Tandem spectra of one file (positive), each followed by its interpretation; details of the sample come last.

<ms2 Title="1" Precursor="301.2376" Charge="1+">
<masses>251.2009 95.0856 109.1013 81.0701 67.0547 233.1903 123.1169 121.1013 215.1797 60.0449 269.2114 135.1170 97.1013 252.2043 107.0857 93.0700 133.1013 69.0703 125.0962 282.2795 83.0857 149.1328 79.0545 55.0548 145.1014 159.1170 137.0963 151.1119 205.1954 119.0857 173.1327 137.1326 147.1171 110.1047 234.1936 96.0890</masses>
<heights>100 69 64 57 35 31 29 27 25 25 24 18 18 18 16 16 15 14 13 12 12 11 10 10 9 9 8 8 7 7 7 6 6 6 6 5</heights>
<annotation>"C16H27O2+ loss of CH6O2" "C7H11+" "C8H13+ loss of C9H20O4" "C6H9+" "C5H7+" "C16H25O+ loss of CH8O3" "C9H15+ loss of C8H18O4" "" "C16H23+ loss of CH10O4" "" "C16H29O3+ loss of CH4O" "C10H15+ loss of C7H18O4" "C7H13+" "" "C8H11+ loss of C9H22O4" "C7H9+" "C10H13+ loss of C7H20O4" "C5H9+" "C8H13O+ loss of C9H20O3" "" "C6H11+" "C11H17+ loss of C6H16O4" "C6H7+" "C4H7+" "C11H13+ loss of C6H20O4" "C12H15+ loss of C5H18O4" "C9H13O+ loss of C8H20O3" "C10H15O+ loss of C7H18O3" "C15H25+ loss of C2H8O4" "C9H11+ loss of C8H22O4" "" "C10H17+ loss of C7H16O4" "C11H15+ loss of C6H18O4" "" "" ""</annotation>
</ms2>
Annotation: Likely formula C17H32O4 ([M+H]+, ion C17H33O4+). Likely class: Fatty Acyls. Retention time: 277 s.
Structure candidates for C17H32O4 [M+H]+, most likely first: methyl 16-hydroxy-9-oxohexadecanoate, COC(=O)CCCCCCCC(=O)CCCCCCCO: 0.49; methyl 16-hydroxy-8-oxohexadecanoate, COC(=O)CCCCCCC(=O)CCCCCCCCO: 0.05; something else: 0.46

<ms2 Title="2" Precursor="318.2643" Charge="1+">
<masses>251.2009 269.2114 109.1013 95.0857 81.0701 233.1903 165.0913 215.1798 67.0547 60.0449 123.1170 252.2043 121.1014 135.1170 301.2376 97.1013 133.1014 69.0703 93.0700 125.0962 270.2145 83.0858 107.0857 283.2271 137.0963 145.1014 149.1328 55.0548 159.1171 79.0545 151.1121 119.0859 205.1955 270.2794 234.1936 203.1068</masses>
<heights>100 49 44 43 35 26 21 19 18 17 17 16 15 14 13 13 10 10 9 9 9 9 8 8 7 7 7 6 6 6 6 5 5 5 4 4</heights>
<annotation>"C16H27O2+ loss of CH9NO2" "C16H29O3+ loss of CH7NO" "C8H13+" "C7H11+" "C6H9+" "C16H25O+ loss of CH11NO3" "C10H13O2+ loss of C7H23NO2" "C16H23+ loss of CH13NO4" "C5H7+" "" "C9H15+ loss of C8H21NO4" "" "" "C10H15+ loss of C7H21NO4" "C17H33O4+ loss of NH3" "C7H13+" "C10H13+ loss of C7H23NO4" "C5H9+" "C7H9+" "C8H13O+ loss of C9H23NO3" "" "C6H11+" "C8H11+" "C17H31O3+ loss of H2O + NH3" "C9H13O+ loss of C8H23NO3" "C11H13+ loss of C6H23NO4" "C11H17+ loss of C6H19NO4" "C4H7+" "C12H15+ loss of C5H21NO4" "C6H7+" "C10H15O+ loss of C7H21NO3" "C9H11+ loss of C8H25NO4" "C15H25+ loss of C2H11NO4" "" "" ""</annotation>
</ms2>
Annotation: Ion formula C17H36NO4+; adduct and structure open. Retention time: 278 s.

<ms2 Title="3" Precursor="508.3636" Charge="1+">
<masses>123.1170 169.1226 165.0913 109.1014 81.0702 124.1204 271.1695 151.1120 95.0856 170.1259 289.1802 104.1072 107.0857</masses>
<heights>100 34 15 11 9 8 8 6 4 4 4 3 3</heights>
<annotation>"C9H15+" "C10H17O2+" "C10H13O2+" "C8H13+" "C6H9+" "" "C18H23O2+" "C10H15O+" "C7H11+" "" "" "" ""</annotation>
</ms2>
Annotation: Likely formula C29H46O6 ([M+NH4]+, ion C29H50NO6+). Retention time: 282 s.

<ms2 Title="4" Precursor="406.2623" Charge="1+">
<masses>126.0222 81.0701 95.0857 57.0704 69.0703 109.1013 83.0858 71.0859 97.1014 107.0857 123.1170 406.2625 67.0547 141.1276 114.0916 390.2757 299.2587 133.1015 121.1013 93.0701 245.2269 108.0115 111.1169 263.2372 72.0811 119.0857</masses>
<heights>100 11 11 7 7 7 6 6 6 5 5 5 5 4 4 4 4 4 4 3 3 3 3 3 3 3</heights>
<annotation>"C2H8NO3S+" "C6H9+" "C7H11+" "C4H9+" "C5H9+" "C8H13+" "C6H11+" "C5H11+" "C7H13+" "C8H11+" "C9H15+" "C20H40NO5S+ precursor" "C5H7+" "C9H17O+" "" "" "" "" "" "" "" "" "" "" "" ""</annotation>
</ms2>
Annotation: Likely formula C20H39NO5S ([M+H]+, ion C20H40NO5S+). Likely class: Fatty Acyls. Retention time: 283 s.

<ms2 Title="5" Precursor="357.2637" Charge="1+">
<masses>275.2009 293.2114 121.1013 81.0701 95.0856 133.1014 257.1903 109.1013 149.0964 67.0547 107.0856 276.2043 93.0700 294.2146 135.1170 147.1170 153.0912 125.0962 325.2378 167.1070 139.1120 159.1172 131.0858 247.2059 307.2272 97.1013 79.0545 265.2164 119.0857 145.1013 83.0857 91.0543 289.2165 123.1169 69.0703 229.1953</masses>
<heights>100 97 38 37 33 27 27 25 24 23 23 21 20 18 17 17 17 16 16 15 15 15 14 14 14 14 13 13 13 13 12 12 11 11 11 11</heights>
<annotation>"C18H27O2+ loss of C2H10O3" "C18H29O3+ loss of C2H8O2" "" "C6H9+" "C7H11+" "C10H13+" "C18H25O+ loss of C2H12O4" "C8H13+" "C10H13O+" "C5H7+" "C8H11+" "" "C7H9+" "" "C10H15+" "C11H15+" "C9H13O2+" "C8H13O+" "C19H33O4+ loss of CH4O" "C10H15O2+ loss of C10H22O3" "C9H15O+" "C12H15+ loss of C8H22O5" "C10H11+" "C17H27O+ loss of C3H10O4" "C19H31O3+ loss of CH6O2" "C7H13+" "C6H7+" "C17H29O2+ loss of C3H8O3" "C9H11+" "C11H13+" "C6H11+" "C7H7+" "C19H29O2+ loss of CH8O3" "C9H15+" "C5H9+" "C17H25+ loss of C3H12O5"</annotation>
</ms2>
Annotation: Likely formula C20H36O5 ([M+H]+, ion C20H37O5+). Retention time: 287 s.

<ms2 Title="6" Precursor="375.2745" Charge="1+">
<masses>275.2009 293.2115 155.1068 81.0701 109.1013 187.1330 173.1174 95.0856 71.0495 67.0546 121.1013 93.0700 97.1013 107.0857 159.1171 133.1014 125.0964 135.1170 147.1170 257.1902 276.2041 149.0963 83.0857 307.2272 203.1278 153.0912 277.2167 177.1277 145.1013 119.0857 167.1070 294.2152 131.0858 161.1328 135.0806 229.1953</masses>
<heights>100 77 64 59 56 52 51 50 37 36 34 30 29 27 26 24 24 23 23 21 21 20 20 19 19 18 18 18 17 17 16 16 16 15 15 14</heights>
<annotation>"C18H27O2+ loss of C2H12O4" "C18H29O3+ loss of C2H10O3" "C9H15O2+" "C6H9+" "C8H13+" "C10H19O3+ loss of C10H20O3" "C9H17O3+" "C7H11+" "C4H7O+" "C5H7+" "" "C7H9+" "C7H13+" "C8H11+" "C12H15+" "C10H13+" "C8H13O+" "C10H15+" "C11H15+" "C18H25O+ loss of C2H14O5" "" "C10H13O+" "C6H11+" "C19H31O3+ loss of CH8O3" "C10H19O4+ loss of C10H20O2" "C9H13O2+" "C18H29O2+ loss of C2H10O4" "C12H17O+ loss of C8H22O5" "C11H13+" "C9H11+" "C10H15O2+" "" "C10H11+" "C12H17+" "C9H11O+" "C17H25+ loss of C3H14O6"</annotation>
</ms2>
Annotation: Ion formula C20H39O6+; adduct and structure open. This ion alone may not settle the call. Retention time: 288 s.

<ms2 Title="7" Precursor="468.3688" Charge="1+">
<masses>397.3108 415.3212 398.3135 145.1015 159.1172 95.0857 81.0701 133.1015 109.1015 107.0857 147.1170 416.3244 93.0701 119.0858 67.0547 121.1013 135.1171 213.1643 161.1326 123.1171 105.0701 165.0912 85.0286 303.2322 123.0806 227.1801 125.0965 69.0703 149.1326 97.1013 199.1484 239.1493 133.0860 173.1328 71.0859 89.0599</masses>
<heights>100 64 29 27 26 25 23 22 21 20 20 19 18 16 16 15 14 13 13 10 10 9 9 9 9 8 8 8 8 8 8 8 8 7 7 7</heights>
<annotation>"C27H41O2+ loss of H9NO3" "C27H43O3+ loss of 2 H2O + NH3" "" "C11H13+" "C12H15+" "C7H11+" "C6H9+" "C10H13+" "C8H13+" "C8H11+" "C11H15+" "" "C7H9+" "C9H11+" "C5H7+" "" "C10H15+" "C16H21+" "C12H17+" "C9H15+" "C8H9+" "C10H13O2+" "C4H5O2+" "" "C8H11O+" "C17H23+" "C8H13O+" "C5H9+" "C11H17+" "C7H13+" "C15H19+" "" "" "C13H17+" "C5H11+" ""</annotation>
</ms2>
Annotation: Ion formula C27H50NO5+; adduct and structure open. Likely class: Steroids and steroid derivatives. Retention time: 289 s.

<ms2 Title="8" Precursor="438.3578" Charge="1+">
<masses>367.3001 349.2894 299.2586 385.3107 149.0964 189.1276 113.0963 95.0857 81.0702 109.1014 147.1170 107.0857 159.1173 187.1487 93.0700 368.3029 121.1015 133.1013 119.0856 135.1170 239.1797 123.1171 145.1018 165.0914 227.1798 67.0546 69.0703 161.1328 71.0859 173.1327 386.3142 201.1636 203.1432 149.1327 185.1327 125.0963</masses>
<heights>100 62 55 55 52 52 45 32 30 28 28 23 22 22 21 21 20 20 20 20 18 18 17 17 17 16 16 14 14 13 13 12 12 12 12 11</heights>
<annotation>"C26H39O+ loss of H9NO3" "C26H37+ loss of H11NO4" "C18H35O3+ loss of C8H13NO" "C26H41O2+ loss of 2 H2O + NH3" "C10H13O+" "C13H17O+" "C7H13O+" "C7H11+" "C6H9+" "C8H13+" "C11H15+" "C8H11+" "C12H15+" "C14H19+" "C7H9+" "" "" "C10H13+" "C9H11+" "C10H15+" "C18H23+ loss of C8H25NO4" "C9H15+" "C11H13+" "C10H13O2+" "C17H23+" "C5H7+" "C5H9+" "C12H17+" "C5H11+" "C13H17+" "" "C15H21+" "C14H19O+" "C11H17+" "C14H17+" "C8H13O+"</annotation>
</ms2>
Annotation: Ion formula C26H48NO4+; adduct and structure open. Likely class: Steroids and steroid derivatives. Retention time: 292 s.

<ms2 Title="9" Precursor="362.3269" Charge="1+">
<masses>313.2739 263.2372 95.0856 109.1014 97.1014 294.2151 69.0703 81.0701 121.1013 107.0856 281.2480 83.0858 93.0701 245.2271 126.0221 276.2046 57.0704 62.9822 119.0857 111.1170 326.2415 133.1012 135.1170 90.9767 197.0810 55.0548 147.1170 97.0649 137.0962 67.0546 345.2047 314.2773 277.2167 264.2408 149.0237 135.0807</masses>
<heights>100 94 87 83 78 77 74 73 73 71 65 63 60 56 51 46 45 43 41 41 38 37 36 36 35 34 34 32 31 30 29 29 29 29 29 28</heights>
<annotation>"C19H37O3+ loss of CH7NO" "C18H31O+ loss of C2H13NO3" "C7H11+" "C8H13+" "C7H13+" "" "C5H9+" "C6H9+" "" "C8H11+" "C18H33O2+ loss of C2H11NO2" "C6H11+" "C7H9+" "C18H29+ loss of C2H15NO4" "" "" "C4H9+" "" "C9H11+" "C8H15+" "" "C10H13+" "C10H15+" "" "" "C4H7+" "C11H15+" "C6H9O+" "C9H13O+" "C5H7+" "" "" "" "" "" "C9H11O+"</annotation>
</ms2>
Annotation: Likely formula C20H40O4 ([M+NH4]+, ion C20H44NO4+). Likely class: Fatty Acyls. Retention time: 300 s.
Structure candidates for C20H40O4 [M+NH4]+, most likely first: 9,10-dimethoxyoctadecanoic acid, CCCCCCCCC(OC)C(CCCCCCCC(=O)O)OC: 0.08; 10,12-dimethoxyoctadecanoic acid, CCCCCCC(CC(CCCCCCCCC(=O)O)OC)OC: 0.05; something else: 0.87

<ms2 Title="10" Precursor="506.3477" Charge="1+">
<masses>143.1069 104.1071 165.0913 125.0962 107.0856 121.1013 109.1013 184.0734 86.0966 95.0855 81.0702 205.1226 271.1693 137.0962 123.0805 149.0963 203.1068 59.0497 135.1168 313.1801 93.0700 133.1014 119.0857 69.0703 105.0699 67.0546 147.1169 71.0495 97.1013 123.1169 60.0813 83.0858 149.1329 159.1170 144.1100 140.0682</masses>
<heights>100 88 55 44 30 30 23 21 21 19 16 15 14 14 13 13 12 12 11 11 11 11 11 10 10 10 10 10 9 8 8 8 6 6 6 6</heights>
<annotation>"C8H15O2+" "" "C10H13O2+" "C8H13O+" "C8H11+" "" "C8H13+" "C9H12O4+•" "" "C7H11+" "C6H9+" "C13H17O2+" "C18H23O2+" "C9H13O+" "C8H11O+" "C10H13O+" "C13H15O2+" "C3H7O+" "C10H15+" "" "C7H9+" "C10H13+" "C9H11+" "C5H9+" "C8H9+" "C5H7+" "C11H15+" "C4H7O+" "C7H13+" "C9H15+" "" "C6H11+" "C11H17+" "C12H15+" "" ""</annotation>
</ms2>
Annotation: Ion formula C29H48NO6+; adduct and structure open. Likely class: Prenol lipids. Retention time: 305 s.

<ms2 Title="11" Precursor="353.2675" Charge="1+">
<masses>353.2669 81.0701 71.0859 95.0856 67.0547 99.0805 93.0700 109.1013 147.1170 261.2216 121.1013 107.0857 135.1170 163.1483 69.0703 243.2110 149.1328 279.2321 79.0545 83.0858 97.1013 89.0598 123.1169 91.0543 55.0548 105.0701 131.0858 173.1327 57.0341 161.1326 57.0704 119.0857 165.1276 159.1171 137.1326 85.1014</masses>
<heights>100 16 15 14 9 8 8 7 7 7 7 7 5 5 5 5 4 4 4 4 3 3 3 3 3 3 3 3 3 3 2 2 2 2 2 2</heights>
<annotation>"C21H37O4+ precursor" "C6H9+" "" "C7H11+" "C5H7+" "C6H11O+" "C7H9+" "C8H13+" "C11H15+" "C18H29O+ loss of C3H8O3" "" "C8H11+" "C10H15+" "C12H19+ loss of C9H18O4" "C5H9+" "C18H27+ loss of C3H10O4" "C11H17+" "" "C6H7+" "C6H11+" "C7H13+" "" "C9H15+" "C7H7+" "C4H7+" "C8H9+" "C10H11+" "C13H17+ loss of C8H20O4" "C3H5O+" "C12H17+ loss of C9H20O4" "C4H9+" "C9H11+" "" "C12H15+ loss of C9H22O4" "C10H17+" ""</annotation>
</ms2>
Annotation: Level 3: C21H36O4 | [M+H]+ | MG 18:3 or isomer. Class: monoacylglycerol. Retention time: 314 s.

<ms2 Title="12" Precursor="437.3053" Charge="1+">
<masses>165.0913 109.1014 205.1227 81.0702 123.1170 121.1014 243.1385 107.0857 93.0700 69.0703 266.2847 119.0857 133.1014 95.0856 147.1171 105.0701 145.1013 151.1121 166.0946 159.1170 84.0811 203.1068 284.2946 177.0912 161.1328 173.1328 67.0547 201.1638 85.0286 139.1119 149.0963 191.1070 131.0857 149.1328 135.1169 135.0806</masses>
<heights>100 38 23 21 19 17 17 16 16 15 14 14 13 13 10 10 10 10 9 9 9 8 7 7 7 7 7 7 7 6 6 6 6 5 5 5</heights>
<annotation>"C10H13O2+" "C8H13+" "C13H17O2+" "C6H9+" "C9H15+" "" "C16H19O2+ loss of C13H22O" "C8H11+" "C7H9+" "C5H9+" "" "C9H11+" "C10H13+" "C7H11+" "C11H15+" "C8H9+" "C11H13+" "C10H15O+" "" "C12H15+" "" "C13H15O2+" "" "C11H13O2+" "C12H17+" "C13H17+" "C5H7+" "C15H21+" "C4H5O2+" "C9H15O+" "C10H13O+" "C12H15O2+" "C10H11+" "C11H17+" "C10H15+" "C9H11O+"</annotation>
</ms2>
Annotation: Ion formula C29H41O3+; adduct and structure open. Retention time: 316 s.

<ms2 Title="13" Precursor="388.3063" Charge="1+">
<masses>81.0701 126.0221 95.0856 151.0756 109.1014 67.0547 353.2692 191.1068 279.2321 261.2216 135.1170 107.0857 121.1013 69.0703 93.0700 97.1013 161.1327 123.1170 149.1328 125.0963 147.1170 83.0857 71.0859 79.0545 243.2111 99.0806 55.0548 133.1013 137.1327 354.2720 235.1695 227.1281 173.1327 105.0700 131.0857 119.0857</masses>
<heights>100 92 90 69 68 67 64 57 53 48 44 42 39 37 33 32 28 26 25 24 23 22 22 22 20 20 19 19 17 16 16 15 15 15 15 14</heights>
<annotation>"C6H9+" "" "C7H11+" "C9H11O2+" "C8H13+" "C5H7+" "C21H37O4+ loss of H2O + NH3" "C12H15O2+ loss of C9H27NO3" "C18H31O2+ loss of C3H11NO3" "C18H29O+ loss of C3H13NO4" "C10H15+" "C8H11+" "" "C5H9+" "C7H9+" "C7H13+" "C12H17+" "C9H15+" "C11H17+" "C8H13O+" "C11H15+" "C6H11+" "C5H11+" "C6H7+" "C18H27+ loss of C3H15NO5" "C6H11O+" "C4H7+" "C10H13+" "C10H17+" "" "" "" "C13H17+" "C8H9+" "C10H11+" "C9H11+"</annotation>
</ms2>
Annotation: Ion formula C21H42NO5+; adduct and structure open. This ion alone may not settle the call. Retention time: 317 s.

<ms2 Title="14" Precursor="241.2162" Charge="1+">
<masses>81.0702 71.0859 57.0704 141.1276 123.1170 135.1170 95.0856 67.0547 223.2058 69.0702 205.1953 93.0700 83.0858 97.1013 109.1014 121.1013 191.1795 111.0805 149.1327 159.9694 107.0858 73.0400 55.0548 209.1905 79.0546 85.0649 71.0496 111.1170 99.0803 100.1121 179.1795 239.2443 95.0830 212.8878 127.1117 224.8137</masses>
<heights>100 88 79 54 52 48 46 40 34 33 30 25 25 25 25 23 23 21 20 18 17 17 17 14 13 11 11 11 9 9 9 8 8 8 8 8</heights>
<annotation>"C6H9+ loss of C9H20O2" "C5H11+ loss of C10H18O2" "C4H9+ loss of C11H20O2" "C9H17O+ loss of C6H12O" "C9H15+ loss of C6H14O2" "" "C7H11+ loss of C8H18O2" "C5H7+ loss of C10H22O2" "C15H27O+ loss of H2O" "C5H9+ loss of C10H20O2" "C15H25+ loss of 2 H2O" "C7H9+ loss of C8H20O2" "C6H11+ loss of C9H18O2" "C7H13+ loss of C8H16O2" "C8H13+ loss of C7H16O2" "" "C14H23+ loss of CH6O2" "C7H11O+ loss of C8H18O" "" "" "C8H11+ loss of C7H18O2" "" "C4H7+ loss of C11H22O2" "C14H25O+ loss of CH4O" "C6H7+ loss of C9H22O2" "C5H9O+ loss of C10H20O" "C4H7O+ loss of C11H22O" "C8H15+ loss of C7H14O2" "C6H11O+ loss of C9H18O" "" "C13H23+ loss of C2H6O2" "" "" "" "C8H15O+ loss of C7H14O" ""</annotation>
</ms2>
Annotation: Ion formula C15H29O2+; adduct and structure open. Retention time: 332 s.

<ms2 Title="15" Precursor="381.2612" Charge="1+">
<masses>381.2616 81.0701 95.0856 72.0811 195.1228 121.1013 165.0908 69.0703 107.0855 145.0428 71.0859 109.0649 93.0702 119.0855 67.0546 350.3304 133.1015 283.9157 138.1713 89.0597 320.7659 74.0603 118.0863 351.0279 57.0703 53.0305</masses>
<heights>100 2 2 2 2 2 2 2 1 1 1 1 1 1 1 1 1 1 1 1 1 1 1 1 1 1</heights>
<annotation>"C20H38NaO5+ precursor" "C6H9+" "C7H11+" "" "C8H19O5+ loss of C12H19Na" "" "C10H13O2+" "C5H9+" "C8H11+" "" "C5H11+" "C7H9O+" "C7H9+" "C9H11+" "C5H7+" "" "C10H13+" "" "" "" "" "" "" "" "C4H9+" ""</annotation>
</ms2>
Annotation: Likely formula C20H38O5 ([M+Na]+, ion C20H38NaO5+). Likely class: Fatty Acyls. This ion alone may not settle the call. Retention time: 335 s.

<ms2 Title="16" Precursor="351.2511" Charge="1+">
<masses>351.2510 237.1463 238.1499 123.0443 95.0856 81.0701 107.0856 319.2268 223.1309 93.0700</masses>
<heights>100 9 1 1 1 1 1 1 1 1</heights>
<annotation>"C19H36NaO4+ precursor" "C12H22NaO3+ loss of C7H14O" "" "C7H7O2+" "C7H11+" "C6H9+" "C8H11+" "" "C11H20NaO3+ loss of C8H16O" "C7H9+"</annotation>
</ms2>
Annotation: Likely formula C19H36O4 ([M+Na]+, ion C19H36NaO4+). Retention time: 340 s.

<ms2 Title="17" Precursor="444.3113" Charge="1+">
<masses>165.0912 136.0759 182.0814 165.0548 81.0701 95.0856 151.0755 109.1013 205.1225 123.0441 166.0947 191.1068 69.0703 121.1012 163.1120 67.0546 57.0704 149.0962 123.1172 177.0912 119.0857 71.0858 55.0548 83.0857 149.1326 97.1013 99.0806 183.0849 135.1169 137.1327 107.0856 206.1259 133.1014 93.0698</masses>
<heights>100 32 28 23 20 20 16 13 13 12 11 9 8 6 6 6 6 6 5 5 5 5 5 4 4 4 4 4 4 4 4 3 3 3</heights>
<annotation>"C10H13O2+" "C8H10NO+" "C9H12NO3+" "C9H9O3+" "C6H9+" "C7H11+" "" "C8H13+" "C13H17O2+" "C7H7O2+" "" "C12H15O2+" "C5H9+" "" "C11H15O+" "C5H7+" "C4H9+" "C10H13O+" "C9H15+" "C11H13O2+" "C9H11+" "" "C4H7+" "C6H11+" "C11H17+" "C7H13+" "" "" "C10H15+" "" "" "" "C10H13+" "C7H9+"</annotation>
</ms2>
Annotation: C27H41NO4, [M+H]+: FA 18:2 amide of tyrosine or an isomer (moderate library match). Retention time: 353 s.

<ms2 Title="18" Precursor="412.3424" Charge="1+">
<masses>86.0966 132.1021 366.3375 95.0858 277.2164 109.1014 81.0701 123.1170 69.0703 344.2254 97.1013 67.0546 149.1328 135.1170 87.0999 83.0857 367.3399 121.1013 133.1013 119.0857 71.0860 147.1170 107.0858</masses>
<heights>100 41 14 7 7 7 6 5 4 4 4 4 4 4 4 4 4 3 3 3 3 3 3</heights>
<annotation>"C5H12N+" "C6H14NO2+" "C23H44NO2+ loss of CH2O2" "C7H11+" "" "C8H13+" "C6H9+" "C9H15+" "" "" "C7H13+" "" "C11H17+" "C10H15+" "" "C6H11+" "" "" "C10H13+" "C9H11+" "" "C11H15+" "C8H11+"</annotation>
</ms2>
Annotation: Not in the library, but it fragments like FA 18:1 amide of leucine offset by +15.9949 = +O. Ion C24H46NO4+, neutral C24H45NO4. Most simply an extra oxygen (hydroxylated or oxidized form), position undetermined. The formula is firmer than the structure. Retention time: 360 s.

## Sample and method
Organism: Mus musculus
Instrument: Q Exactive
Study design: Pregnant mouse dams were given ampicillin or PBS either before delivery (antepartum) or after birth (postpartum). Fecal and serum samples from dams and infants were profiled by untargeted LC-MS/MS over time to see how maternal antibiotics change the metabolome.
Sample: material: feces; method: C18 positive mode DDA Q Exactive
Study: Maternal Infant Mouse Antibiotics
Repository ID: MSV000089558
